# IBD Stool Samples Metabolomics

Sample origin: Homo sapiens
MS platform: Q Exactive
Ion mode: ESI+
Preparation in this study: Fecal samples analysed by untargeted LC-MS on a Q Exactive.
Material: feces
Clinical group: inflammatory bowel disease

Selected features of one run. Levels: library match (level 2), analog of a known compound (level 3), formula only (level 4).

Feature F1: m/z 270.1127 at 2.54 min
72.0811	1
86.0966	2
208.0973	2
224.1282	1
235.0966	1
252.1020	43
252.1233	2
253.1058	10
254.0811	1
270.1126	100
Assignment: Composition C16H16NO3+; not identified further. Confidence 1.00.
Peak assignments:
  252.1020 = C16H14NO2+ loss of H2O
  270.1126 = C16H16NO3+ (precursor)

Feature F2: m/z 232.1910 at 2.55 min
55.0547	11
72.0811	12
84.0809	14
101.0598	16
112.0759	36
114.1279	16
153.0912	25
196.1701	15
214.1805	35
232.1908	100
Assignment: Ion C12H26NO3+, likely [M+H]+ of C12H25NO3; structure open. Confidence 0.94.
Peak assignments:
  55.0547 = C4H7+
  72.0811 = C4H10N+
  84.0809 = C5H10N+
  101.0598 = C5H9O2+
  112.0759 = C6H10NO+
  114.1279 = C7H16N+
  196.1701 = C12H22NO+ loss of 2 H2O
  214.1805 = C12H24NO2+ loss of H2O
  232.1908 = C12H26NO3+ (precursor)

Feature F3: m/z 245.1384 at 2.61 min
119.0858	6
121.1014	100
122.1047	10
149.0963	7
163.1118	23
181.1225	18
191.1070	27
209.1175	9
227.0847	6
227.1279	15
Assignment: Ion C12H21O5+, likely [M+H]+ of C12H20O5; structure open. Confidence 0.99.
Peak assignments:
  119.0858 = C9H11+
  121.1014 = C9H13+
  149.0963 = C10H13O+ loss of C2H8O4
  163.1118 = C11H15O+ loss of CH6O4
  181.1225 = C11H17O2+ loss of CH2O2 + H2O
  191.1070 = C12H15O2+ loss of 3 H2O
  209.1175 = C12H17O3+ loss of 2 H2O
  227.1279 = C12H19O4+ loss of H2O

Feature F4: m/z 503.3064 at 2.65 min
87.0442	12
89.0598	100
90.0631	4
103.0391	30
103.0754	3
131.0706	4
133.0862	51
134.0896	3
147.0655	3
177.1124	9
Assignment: Neutral formula C22H46O12 ([M+H]+); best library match undecaethylene glycol, SMILES OCCOCCOCCOCCOCCOCCOCCOCCOCCOCCOCCO.
Peak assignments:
  87.0442 = C4H7O2+
  89.0598 = C4H9O2+ (piece *CCOCCO)
  131.0706 = C6H11O3+
  133.0862 = C6H13O3+ (piece *CCOCCOCCO)
  177.1124 = C8H17O4+ (piece *CCOCCOCCOCCO)

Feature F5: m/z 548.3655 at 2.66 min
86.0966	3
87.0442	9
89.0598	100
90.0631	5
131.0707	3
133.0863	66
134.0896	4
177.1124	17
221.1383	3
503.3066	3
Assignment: Ion C24H54NO12+, likely [M+NH4]+ of C24H50O12; structure open. Class: Organooxygen compounds. Confidence 0.94.
Peak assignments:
  87.0442 = C4H7O2+
  89.0598 = C4H9O2+
  133.0863 = C6H13O3+
  177.1124 = C8H17O4+
Candidates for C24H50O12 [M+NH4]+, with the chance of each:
  CCOCCOCCOCCOCCOCCOCCOCCOCCOCCOCCOCCO (in silico) (0.13)
  none of these (0.87)

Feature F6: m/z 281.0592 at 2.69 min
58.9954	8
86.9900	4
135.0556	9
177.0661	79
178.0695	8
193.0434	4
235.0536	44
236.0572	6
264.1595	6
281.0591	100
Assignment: Ion C12H13N2O4S+, likely [M+H]+ of C12H12N2O4S; structure open. Confidence 0.98.
Peak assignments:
  58.9954 = C2H3S+
  86.9900 = C3H3OS+
  135.0556 = C7H7N2O+
  177.0661 = C9H9N2O2+
  193.0434 = C9H9N2OS+ loss of C3H4O3
  235.0536 = C11H11N2O2S+ loss of CH2O2
  281.0591 = C12H13N2O4S+ (precursor)
Candidates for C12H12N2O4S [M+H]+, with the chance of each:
  CC(=O)Nc1ccc(O)c(C2=NC(C(=O)O)CS2)c1 (in silico) (0.18)
  CC(=O)Nc1ccc(C2=NC(C(=O)O)CS2)c(O)c1 (in silico) (0.04)
  none of these (0.78)

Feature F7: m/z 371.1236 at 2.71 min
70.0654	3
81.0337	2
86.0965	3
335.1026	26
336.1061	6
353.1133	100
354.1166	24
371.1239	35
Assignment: Precursor ion composition C19H19N2O6+; no structure assigned.
Peak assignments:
  335.1026 = C19H15N2O4+ loss of 2 H2O
  353.1133 = C19H17N2O5+ loss of H2O
  371.1239 = C19H19N2O6+ (precursor)

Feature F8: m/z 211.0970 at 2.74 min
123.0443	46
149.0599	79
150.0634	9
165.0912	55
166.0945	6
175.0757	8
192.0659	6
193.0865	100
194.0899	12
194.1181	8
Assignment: Ion C11H15O4+, likely [M+H]+ of C11H14O4; structure open. Confidence 0.98.
Peak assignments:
  123.0443 = C7H7O2+ loss of C4H8O2
  149.0599 = C9H9O2+ loss of C2H6O2
  165.0912 = C10H13O2+ loss of CH2O2
  175.0757 = C11H11O2+ loss of 2 H2O
  193.0865 = C11H13O3+ loss of H2O
Candidates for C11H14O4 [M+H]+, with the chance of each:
  O=C(O)CCCCc1cc(O)cc(O)c1 (0.42)
  5-34DiHydroxyPhenylValeric acid, O=C(O)CCCCc1ccc(O)c(O)c1 (0.08)
  none of these (0.50)

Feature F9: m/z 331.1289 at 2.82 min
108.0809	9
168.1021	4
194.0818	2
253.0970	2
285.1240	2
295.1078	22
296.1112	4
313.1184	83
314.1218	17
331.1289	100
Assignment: Composition C17H19N2O5+; not identified further. Confidence 0.99.
Peak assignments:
  108.0809 = C7H10N+
  168.1021 = C9H14NO2+
  295.1078 = C17H15N2O3+ loss of 2 H2O
  313.1184 = C17H17N2O4+ loss of H2O
  331.1289 = C17H19N2O5+ (precursor)

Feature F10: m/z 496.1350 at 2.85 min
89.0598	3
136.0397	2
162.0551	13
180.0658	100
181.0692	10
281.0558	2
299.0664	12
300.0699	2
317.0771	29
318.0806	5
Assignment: No annotation.

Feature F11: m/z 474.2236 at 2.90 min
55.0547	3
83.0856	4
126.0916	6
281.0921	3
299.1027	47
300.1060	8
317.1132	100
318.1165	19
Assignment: Composition C24H32N3O7+; not identified further. Confidence 0.96.
Peak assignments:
  126.0916 = C7H12NO+
  299.1027 = C16H15N2O4+
  317.1132 = C16H17N2O5+

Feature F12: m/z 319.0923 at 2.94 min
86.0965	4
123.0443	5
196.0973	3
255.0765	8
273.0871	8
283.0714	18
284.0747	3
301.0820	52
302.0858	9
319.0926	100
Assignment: Ion C15H15N2O6+, likely [M+H]+ of C15H14N2O6; structure open. Confidence 0.95.
Peak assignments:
  123.0443 = C7H7O2+
  255.0765 = C14H11N2O3+ loss of CH2O2 + H2O
  273.0871 = C14H13N2O4+ loss of CH2O2
  283.0714 = C15H11N2O4+ loss of 2 H2O
  301.0820 = C15H13N2O5+ loss of H2O
  319.0926 = C15H15N2O6+ (precursor)

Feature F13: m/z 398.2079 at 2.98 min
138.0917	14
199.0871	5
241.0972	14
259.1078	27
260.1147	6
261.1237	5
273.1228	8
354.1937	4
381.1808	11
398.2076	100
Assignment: Ion C22H28N3O4+, likely [M+H]+ of C22H27N3O4; structure open. Confidence 0.76.
Peak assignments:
  138.0917 = C8H12NO+
  199.0871 = C12H11N2O+
  241.0972 = C14H13N2O2+
  259.1078 = C14H15N2O3+
  261.1237 = C14H17N2O3+
  273.1228 = C15H17N2O3+
  354.1937 = C21H26N2O3+•
  381.1808 = C22H25N2O4+ loss of NH3
  398.2076 = C22H28N3O4+ (precursor)

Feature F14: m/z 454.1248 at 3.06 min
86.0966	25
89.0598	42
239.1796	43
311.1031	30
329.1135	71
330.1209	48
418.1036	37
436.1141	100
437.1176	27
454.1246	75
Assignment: Formula C22H19N3O8 ([M+H]+), rings plus double bonds: 15. No structure assigned.
Peak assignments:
  89.0598 = C4H9O2+
  311.1031 = C17H15N2O4+
  329.1135 = C17H17N2O5+
  418.1036 = C22H16N3O6+ loss of 2 H2O
  436.1141 = C22H18N3O7+ loss of H2O
  454.1246 = C22H20N3O8+ (precursor)

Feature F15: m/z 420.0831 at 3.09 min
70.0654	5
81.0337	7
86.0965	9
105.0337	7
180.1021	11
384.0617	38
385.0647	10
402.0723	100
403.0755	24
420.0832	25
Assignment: C21H14N3O7+ fits the precursor and fragments; [M+H]+ of C21H13N3O7. Structure not assigned.
Peak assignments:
  81.0337 = C5H5O+
  105.0337 = C7H5O+
  402.0723 = C21H12N3O6+ loss of H2O
  420.0832 = C21H14N3O7+ (precursor)

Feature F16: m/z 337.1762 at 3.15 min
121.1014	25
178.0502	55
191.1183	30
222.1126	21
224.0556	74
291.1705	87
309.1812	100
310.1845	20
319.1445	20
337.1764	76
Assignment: Ion C17H25N2O5+, likely [M+H]+ of C17H24N2O5; structure open. Confidence 0.78.
Peak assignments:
  121.1014 = C9H13+
  178.0502 = C9H8NO3+
  191.1183 = C11H15N2O+
  222.1126 = C12H16NO3+
  224.0556 = C10H10NO5+
  291.1705 = C16H23N2O3+ loss of CH2O2
  309.1812 = C16H25N2O4+ loss of CO
  337.1764 = C17H25N2O5+ (precursor)

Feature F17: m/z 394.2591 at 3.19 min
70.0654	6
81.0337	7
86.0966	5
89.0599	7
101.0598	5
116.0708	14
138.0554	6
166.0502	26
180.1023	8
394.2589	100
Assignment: Tentative composition C22H36NO5+. Confidence 0.90.
Peak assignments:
  70.0654 = C4H8N+
  81.0337 = C5H5O+
  86.0966 = C5H12N+
  101.0598 = C5H9O2+
  116.0708 = C5H10NO2+
  138.0554 = C7H8NO2+
  166.0502 = C8H8NO3+
  180.1023 = C10H14NO2+
  394.2589 = C22H36NO5+ (precursor)

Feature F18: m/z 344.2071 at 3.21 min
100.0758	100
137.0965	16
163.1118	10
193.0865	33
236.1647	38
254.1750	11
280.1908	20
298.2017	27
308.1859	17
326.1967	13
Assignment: Ion C17H30NO6+, likely [M+H]+ of C17H29NO6; structure open. Confidence 0.92.
Peak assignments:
  100.0758 = C5H10NO+
  137.0965 = C9H13O+
  163.1118 = C11H15O+
  236.1647 = C14H22NO2+
  254.1750 = C14H24NO3+ loss of C3H6O3
  280.1908 = C16H26NO3+ loss of CH2O2 + H2O
  298.2017 = C16H28NO4+ loss of CH2O2
  308.1859 = C17H26NO4+ loss of 2 H2O
  326.1967 = C17H28NO5+ loss of H2O

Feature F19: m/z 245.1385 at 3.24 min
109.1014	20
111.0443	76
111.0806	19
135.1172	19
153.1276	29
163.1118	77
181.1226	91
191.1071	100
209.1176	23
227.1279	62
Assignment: Ion C12H21O5+, likely [M+H]+ of C12H20O5; structure open. Confidence 0.98.
Peak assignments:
  109.1014 = C8H13+
  111.0443 = C6H7O2+
  111.0806 = C7H11O+
  135.1172 = C10H15+
  153.1276 = C10H17O+ loss of C2H4O4
  163.1118 = C11H15O+ loss of CH6O4
  181.1226 = C11H17O2+ loss of CH2O2 + H2O
  191.1071 = C12H15O2+ loss of 3 H2O
  209.1176 = C12H17O3+ loss of 2 H2O
  227.1279 = C12H19O4+ loss of H2O
Candidates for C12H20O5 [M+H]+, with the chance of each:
  4-Oxododecanedioic acid, O=C(O)CCCCCCCC(=O)CCC(=O)O (0.18)
  none of these (0.82)

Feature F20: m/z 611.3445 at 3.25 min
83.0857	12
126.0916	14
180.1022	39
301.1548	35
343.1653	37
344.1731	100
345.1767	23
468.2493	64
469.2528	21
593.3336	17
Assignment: Ion C33H47N4O7+, likely [M+H]+ of C33H46N4O7; structure open. Class: Tetrapyrroles and derivatives. Confidence 0.97.
Peak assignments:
  83.0857 = C6H11+
  126.0916 = C7H12NO+
  180.1022 = C10H14NO2+
  301.1548 = C17H21N2O3+
  343.1653 = C19H23N2O4+
  344.1731 = C19H24N2O4+•
  468.2493 = C26H34N3O5+
  593.3336 = C33H45N4O6+ loss of H2O

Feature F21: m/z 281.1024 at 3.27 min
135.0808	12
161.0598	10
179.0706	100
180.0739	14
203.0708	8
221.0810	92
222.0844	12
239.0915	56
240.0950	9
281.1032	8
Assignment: Ion C14H17O6+, likely [M+H]+ of C14H16O6; structure open. Confidence 0.84.
Peak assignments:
  135.0808 = C9H11O+
  161.0598 = C10H9O2+
  179.0706 = C10H11O3+
  203.0708 = C12H11O3+ loss of C2H6O3
  221.0810 = C12H13O4+ loss of C2H4O2
  239.0915 = C12H15O5+ loss of C2H2O
  281.1032 = C14H17O6+ (precursor)

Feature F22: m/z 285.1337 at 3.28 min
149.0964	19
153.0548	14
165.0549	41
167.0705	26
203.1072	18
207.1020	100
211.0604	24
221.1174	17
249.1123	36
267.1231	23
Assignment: Ion C14H21O6+, likely [M+H]+ of C14H20O6; structure open. Confidence 0.97.
Peak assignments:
  149.0964 = C10H13O+
  153.0548 = C8H9O3+
  165.0549 = C9H9O3+
  167.0705 = C9H11O3+
  203.1072 = C13H15O2+ loss of CH6O4
  207.1020 = C12H15O3+ loss of C2H6O3
  211.0604 = C10H11O5+ loss of C4H10O
  221.1174 = C13H17O3+ loss of CH2O2 + H2O
  249.1123 = C14H17O4+ loss of 2 H2O
  267.1231 = C14H19O5+ loss of H2O
Candidates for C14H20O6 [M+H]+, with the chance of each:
  Cc1c(CCCC(C)O)oc(CCC(=O)O)c1C(=O)O (0.21)
  none of these (0.79)

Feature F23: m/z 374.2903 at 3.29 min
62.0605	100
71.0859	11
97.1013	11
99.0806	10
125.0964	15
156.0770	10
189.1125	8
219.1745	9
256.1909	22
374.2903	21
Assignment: Ion C20H40NO5+, likely [M+H]+ of C20H39NO5; structure open. Confidence 0.89.
Peak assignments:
  62.0605 = C2H8NO+
  71.0859 = C5H11+
  97.1013 = C7H13+
  99.0806 = C6H11O+
  125.0964 = C8H13O+
  189.1125 = C9H17O4+
  256.1909 = C14H26NO3+
  374.2903 = C20H40NO5+ (precursor)

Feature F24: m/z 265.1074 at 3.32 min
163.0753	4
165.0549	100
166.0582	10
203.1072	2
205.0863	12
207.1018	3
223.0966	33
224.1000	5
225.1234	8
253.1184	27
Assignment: Composition C14H17O5+; not identified further. Confidence 0.95.
Peak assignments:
  163.0753 = C10H11O2+
  165.0549 = C9H9O3+
  205.0863 = C12H13O3+ loss of C2H4O2
  223.0966 = C12H15O4+ loss of C2H2O

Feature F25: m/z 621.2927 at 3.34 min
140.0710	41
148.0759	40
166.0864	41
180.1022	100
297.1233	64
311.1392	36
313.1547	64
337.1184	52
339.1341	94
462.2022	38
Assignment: Ion C33H41N4O8+, likely [M+H]+ of C33H40N4O8; structure open. Confidence 0.94.
Peak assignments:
  140.0710 = C7H10NO2+
  148.0759 = C9H10NO+
  166.0864 = C9H12NO2+
  180.1022 = C10H14NO2+
  297.1233 = C17H17N2O3+
  311.1392 = C18H19N2O3+
  313.1547 = C18H21N2O3+
  337.1184 = C19H17N2O4+
  339.1341 = C19H19N2O4+
  462.2022 = C26H28N3O5+

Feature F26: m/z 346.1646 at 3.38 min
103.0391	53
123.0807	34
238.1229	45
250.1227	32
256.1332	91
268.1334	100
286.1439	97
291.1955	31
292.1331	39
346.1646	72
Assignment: Ion C19H24NO5+, likely [M+H]+ of C19H23NO5; structure open. Confidence 0.88.
Peak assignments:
  103.0391 = C4H7O3+
  123.0807 = C8H11O+
  238.1229 = C16H16NO+
  250.1227 = C17H16NO+ loss of C2H8O4
  256.1332 = C16H18NO2+ loss of C3H6O3
  268.1334 = C17H18NO2+ loss of C2H6O3
  286.1439 = C17H20NO3+ loss of C2H4O2
  292.1331 = C19H18NO2+ loss of 3 H2O
  346.1646 = C19H24NO5+ (precursor)

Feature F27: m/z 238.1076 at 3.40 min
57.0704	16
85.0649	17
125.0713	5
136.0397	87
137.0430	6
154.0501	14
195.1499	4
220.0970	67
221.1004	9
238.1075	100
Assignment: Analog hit: N-Acetyl Mesalazine | CC(=O)Nc1ccc(O)c(C(=O)O)c1 | [M+H]+ | delta +42.0470 | +C3H6. (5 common, 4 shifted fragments) Likely C12H15NO4, observed as [M+H]+. The formula is firmer than the structure.
Peak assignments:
  136.0397 = C7H6NO2+
  154.0501 = C7H8NO3+ loss of C5H8O
  220.0970 = C12H14NO3+ loss of H2O
  238.1075 = C12H16NO4+ (precursor)

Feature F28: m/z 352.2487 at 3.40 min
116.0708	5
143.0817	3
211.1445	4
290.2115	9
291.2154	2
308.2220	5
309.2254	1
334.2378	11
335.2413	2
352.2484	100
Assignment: Ion C20H34NO4+, likely [M+H]+ of C20H33NO4; structure open. Confidence 0.70.
Peak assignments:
  116.0708 = C5H10NO2+
  290.2115 = C18H28NO2+ loss of C2H6O2
  308.2220 = C18H30NO3+ loss of C2H4O
  334.2378 = C20H32NO3+ loss of H2O
  352.2484 = C20H34NO4+ (precursor)

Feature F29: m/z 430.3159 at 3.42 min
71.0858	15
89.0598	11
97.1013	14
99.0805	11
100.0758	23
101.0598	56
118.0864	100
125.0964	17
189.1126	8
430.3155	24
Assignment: Formula C23H43NO6 ([M+H]+), rings plus double bonds: 3. No structure assigned.
Peak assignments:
  71.0858 = C5H11+
  97.1013 = C7H13+
  99.0805 = C6H11O+
  100.0758 = C5H10NO+
  101.0598 = C5H9O2+
  118.0864 = C5H12NO2+
  125.0964 = C8H13O+
  189.1126 = C9H17O4+
  430.3155 = C23H44NO6+ (precursor)

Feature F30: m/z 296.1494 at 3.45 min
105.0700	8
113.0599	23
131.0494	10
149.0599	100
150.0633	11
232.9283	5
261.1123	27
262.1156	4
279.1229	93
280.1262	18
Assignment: Composition C15H22NO5+; not identified further. Confidence 1.00.
Peak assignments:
  105.0700 = C8H9+
  113.0599 = C6H9O2+
  131.0494 = C9H7O+
  149.0599 = C9H9O2+
  261.1123 = C15H17O4+ loss of H2O + NH3
  279.1229 = C15H19O5+ loss of NH3

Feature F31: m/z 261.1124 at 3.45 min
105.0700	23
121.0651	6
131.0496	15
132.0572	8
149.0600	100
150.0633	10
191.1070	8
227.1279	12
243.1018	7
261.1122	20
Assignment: Composition C15H17O4+; not identified further. Confidence 1.00.
Peak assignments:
  105.0700 = C8H9+
  121.0651 = C8H9O+
  131.0496 = C9H7O+
  149.0600 = C9H9O2+
  191.1070 = C12H15O2+ loss of C3H2O2
  243.1018 = C15H15O3+ loss of H2O
  261.1122 = C15H17O4+ (precursor)

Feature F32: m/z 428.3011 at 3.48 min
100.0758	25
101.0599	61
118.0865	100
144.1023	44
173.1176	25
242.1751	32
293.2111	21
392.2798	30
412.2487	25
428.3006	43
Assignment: Ion C23H42NO6+, likely [M+H]+ of C23H41NO6; structure open. Confidence 0.84.
Peak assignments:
  100.0758 = C5H10NO+
  101.0599 = C5H9O2+
  118.0865 = C5H12NO2+
  144.1023 = C7H14NO2+
  173.1176 = C9H17O3+
  242.1751 = C13H24NO3+
  293.2111 = C18H29O3+
  392.2798 = C23H38NO4+ loss of 2 H2O
  428.3006 = C23H42NO6+ (precursor)

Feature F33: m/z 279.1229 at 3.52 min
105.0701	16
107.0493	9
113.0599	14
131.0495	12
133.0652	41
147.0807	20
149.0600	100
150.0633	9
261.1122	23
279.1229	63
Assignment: Ion C15H19O5+, likely [M+H]+ of C15H18O5; structure open. Confidence 0.85.
Peak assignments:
  105.0701 = C8H9+
  107.0493 = C7H7O+
  113.0599 = C6H9O2+
  131.0495 = C9H7O+
  133.0652 = C9H9O+
  147.0807 = C10H11O+
  149.0600 = C9H9O2+
  261.1122 = C15H17O4+ loss of H2O
  279.1229 = C15H19O5+ (precursor)
Candidates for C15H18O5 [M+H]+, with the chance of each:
  CC(CC(=O)CC(C)c1ccc(C(=O)O)cc1)C(=O)O (in silico) (0.15)
  none of these (0.85)

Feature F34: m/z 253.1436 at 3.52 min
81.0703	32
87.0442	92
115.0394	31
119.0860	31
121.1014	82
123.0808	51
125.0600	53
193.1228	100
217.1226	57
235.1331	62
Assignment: Composition C14H21O4+; not identified further. Confidence 1.00.
Peak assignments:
  81.0703 = C6H9+
  87.0442 = C4H7O2+
  115.0394 = C5H7O3+
  119.0860 = C9H11+
  121.1014 = C9H13+
  123.0808 = C8H11O+
  125.0600 = C7H9O2+
  193.1228 = C12H17O2+ loss of C2H4O2
  217.1226 = C14H17O2+ loss of 2 H2O
  235.1331 = C14H19O3+ loss of H2O

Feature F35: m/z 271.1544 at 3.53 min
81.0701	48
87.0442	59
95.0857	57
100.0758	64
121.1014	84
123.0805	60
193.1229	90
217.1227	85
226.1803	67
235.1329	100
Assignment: Composition C14H23O5+; not identified further. Confidence 0.91.
Peak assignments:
  81.0701 = C6H9+
  87.0442 = C4H7O2+
  95.0857 = C7H11+
  121.1014 = C9H13+
  123.0805 = C8H11O+
  193.1229 = C12H17O2+ loss of C2H6O3
  217.1227 = C14H17O2+ loss of 3 H2O
  235.1329 = C14H19O3+ loss of 2 H2O

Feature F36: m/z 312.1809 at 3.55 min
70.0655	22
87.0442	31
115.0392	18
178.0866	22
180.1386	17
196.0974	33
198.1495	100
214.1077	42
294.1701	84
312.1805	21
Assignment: Composition C16H26NO5+; not identified further. Confidence 0.98.
Peak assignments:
  70.0655 = C4H8N+
  87.0442 = C4H7O2+
  115.0392 = C5H7O3+
  178.0866 = C10H12NO2+
  180.1386 = C11H18NO+
  196.0974 = C10H14NO3+
  198.1495 = C11H20NO2+
  214.1077 = C10H16NO4+ loss of C6H10O
  294.1701 = C16H24NO4+ loss of H2O
  312.1805 = C16H26NO5+ (precursor)

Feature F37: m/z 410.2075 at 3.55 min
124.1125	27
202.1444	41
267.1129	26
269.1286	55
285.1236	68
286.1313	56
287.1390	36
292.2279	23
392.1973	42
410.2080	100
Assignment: Ion C23H28N3O4+, likely [M+H]+ of C23H27N3O4; structure open. Confidence 0.80.
Peak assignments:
  124.1125 = C8H14N+
  202.1444 = C10H20NO3+
  267.1129 = C16H15N2O2+
  269.1286 = C16H17N2O2+
  285.1236 = C16H17N2O3+
  286.1313 = C16H18N2O3+•
  287.1390 = C16H19N2O3+
  392.1973 = C23H26N3O3+ loss of H2O
  410.2080 = C23H28N3O4+ (precursor)

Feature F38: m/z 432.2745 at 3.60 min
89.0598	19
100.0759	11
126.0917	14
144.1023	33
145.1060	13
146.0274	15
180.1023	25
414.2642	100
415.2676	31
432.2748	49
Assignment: Composition C25H38NO5+; not identified further. Confidence 0.95.
Peak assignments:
  100.0759 = C5H10NO+
  126.0917 = C7H12NO+
  144.1023 = C7H14NO2+
  180.1023 = C10H14NO2+
  414.2642 = C25H36NO4+ loss of H2O
  432.2748 = C25H38NO5+ (precursor)
